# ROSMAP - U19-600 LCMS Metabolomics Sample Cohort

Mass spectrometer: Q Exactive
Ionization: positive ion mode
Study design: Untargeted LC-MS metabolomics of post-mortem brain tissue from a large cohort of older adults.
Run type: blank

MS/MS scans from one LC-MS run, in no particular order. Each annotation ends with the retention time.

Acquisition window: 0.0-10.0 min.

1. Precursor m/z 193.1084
56.050:39[C3H6N+] 59.061:32[C2H7N2+] 83.061:38[C4H7N2+] 95.061:44[C5H7N2+ (C4H6N2O lost)] 97.076:31[C5H9N2+ (C4H4N2O lost)] 108.056:32[C5H6N3+ (C4H7NO lost)] 109.076:37[C6H9N2+ (C3H4N2O lost)] 110.072:67[C5H8N3+ (C4H5NO lost)] 111.092:37[C6H11N2+ (C3H2N2O lost)] 112.087:55[C5H10N3+ (C4H3NO lost)] 119.049:48 122.071:44[C6H8N3+ (C3H5NO lost)] 124.087:42[C6H10N3+ (C3H3NO lost)] 125.082:35[C5H9N4+ (C4H4O lost)] 134.071:30[C7H8N3+ (C2H5NO lost)] 136.087:100[C7H10N3+ (C2H3NO lost)] 149.082:86[C7H9N4+ (C2H4O lost)] 150.103:43[C8H12N3+ (HNCO lost)] 151.098:78[C7H11N4+ (C2H2O lost)] 153.114:35 177.114:46 193.109:32[C9H13N4O+ precursor]
What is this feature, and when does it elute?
Composition C9H13N4O+; not identified further. This ion alone may not settle the call. Retention 7.9 min.

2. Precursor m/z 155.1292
58.066:3 67.055:5[C5H7+ (C2H8N4 lost)] 69.045:11[C3H5N2+ (C4H10N2 lost)] 70.066:4 72.082:8[C4H10N+ (C3H5N3 lost)] 97.076:7[C5H9N2+ (C2H6N2 lost)] 109.076:4 110.072:100[C5H8N3+ (C2H7N lost)] 111.075:4 111.092:5[C6H11N2+ (CH4N2 lost)] 112.087:7[C5H10N3+ (C2H5N lost)] 113.108:3 114.103:11[C5H12N3+ (C2H3N lost)] 155.129:16[C7H15N4+ precursor]
What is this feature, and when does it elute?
Composition C7H15N4+; not identified further. Retention 7.4 min.

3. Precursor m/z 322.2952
57.071:42[C4H9+] 59.050:5[C3H7O+] 69.071:10[C5H9+] 71.086:40[C5H11+] 80.949:8 81.070:4[C6H9+] 83.086:5[C6H11+] 85.102:24[C6H13+] 89.060:100 90.063:6 90.977:14 97.102:9[C7H13+] 107.071:10[C4H11O3+] 107.967:7 133.086:22 149.023:23 151.097:64[C6H15O4+] 152.099:4 165.112:5[C7H17O4+] 185.154:7 305.268:20[C17H37O4+ (NH3 lost)] 306.272:4
Identity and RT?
Ion C17H40NO4+, likely [M+NH4]+ of C17H36O4; structure open. Likely class: Organooxygen compounds. Retention 5.8 min.
Candidates for C17H36O4 [M+NH4]+, with the chance of each: 2-[2-(2-undecoxyethoxy)ethoxy]ethanol, CCCCCCCCCCCOCCOCCOCCO 30%; 2-[2-[2-(9-methyldecoxy)ethoxy]ethoxy]ethanol, CC(C)CCCCCCCCOCCOCCOCCO 8%; 2-[2-[2-(8-methyldecoxy)ethoxy]ethoxy]ethanol, CCC(C)CCCCCCCOCCOCCOCCO 8%; 2-[2-[2-(4-methyldecoxy)ethoxy]ethoxy]ethanol, CCCCCCC(C)CCCOCCOCCOCCO 6%; something else 48%

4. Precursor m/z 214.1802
67.055:17[C5H7+] 69.071:16[C5H9+] 81.071:36[C6H9+] 83.086:19[C6H11+] 85.065:13[C5H9O+] 88.076:17 95.086:100[C7H11+] 97.065:23[C6H9O+] 109.101:23[C8H13+] 119.086:15[C9H11+ (C3H13NO2 lost)] 121.101:12[C9H13+ (C3H11NO2 lost)] 123.081:15 131.930:41 133.927:12 149.940:55 149.961:34 151.937:11 161.132:50[C12H17+ (2 H2O + NH3 lost)] 172.977:22 174.977:20 179.143:30[C12H19O+ (H2O + NH3 lost)] 197.154:14[C12H21O2+ (NH3 lost)]
What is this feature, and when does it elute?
Ion C12H24NO2+, likely [M+NH4]+ of C12H20O2; structure open. Retention 3.9 min.

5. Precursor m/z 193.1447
56.050:29[C3H6N+] 59.061:40[C2H7N2+] 68.050:30[C4H6N+] 83.061:38[C4H7N2+] 95.061:34[C5H7N2+ (C5H10N2 lost)] 97.077:40[C5H9N2+ (C5H8N2 lost)] 109.076:51[C6H9N2+ (C4H8N2 lost)] 110.072:59[C5H8N3+ (C5H9N lost)] 111.092:49[C6H11N2+ (C4H6N2 lost)] 112.087:85[C5H10N3+ (C5H7N lost)] 119.049:29 122.071:34[C6H8N3+ (C4H9N lost)] 124.087:49[C6H10N3+ (C4H7N lost)] 125.082:30[C5H9N4+ (C5H8 lost)] 134.071:42[C7H8N3+ (C3H9N lost)] 136.087:100[C7H10N3+ (C3H7N lost)] 149.082:61[C7H9N4+ (C3H8 lost)] 150.103:62[C8H12N3+ (C2H5N lost)] 151.098:78[C7H11N4+ (C3H6 lost)] 153.114:51[C7H13N4+ (C3H4 lost)] 177.114:52 193.145:32[C10H17N4+ precursor]
What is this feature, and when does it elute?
Composition C10H17N4+; not identified further. This ion alone may not settle the call. Retention 7.9 min.

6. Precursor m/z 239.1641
57.071:8[C4H9+] 69.071:9[C5H9+] 83.086:8[C6H11+] 89.060:31 95.086:16[C7H11+] 101.060:8[C5H9O2+] 105.034:13[C7H5O+] 109.065:13[C7H9O+] 109.102:11[C8H13+] 121.101:28[C9H13+] 123.081:100[C8H11O+] 124.084:12 129.979:9 133.086:8 158.154:8 158.973:13 161.132:8[C12H17+ (C2H6O3 lost)] 163.112:10[C11H15O+ (C3H8O2 lost)] 172.978:7 176.972:11 176.983:8 181.122:8[C11H17O2+ (C3H6O lost)]
Annotation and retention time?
Ion C14H23O3+, likely [M+H]+ of C14H22O3; structure open. Retention 3.8 min.

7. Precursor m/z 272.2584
86.061:5[C4H8NO+] 88.076:4[C4H10NO+] 100.076:16[C5H10NO+] 254.248:100[C16H32NO+ (H2O lost)] 255.251:23 256.263:4 272.258:40[C16H34NO2+ precursor]
Identity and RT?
Ion C16H34NO2+, likely [M+H]+ of C16H33NO2; structure open. Retention 4.4 min.
Candidates for C16H33NO2 [M+H]+, with the chance of each: CCCCCCCCCCCCN1CCOC(O)C1 (in silico) 11%; something else 89%
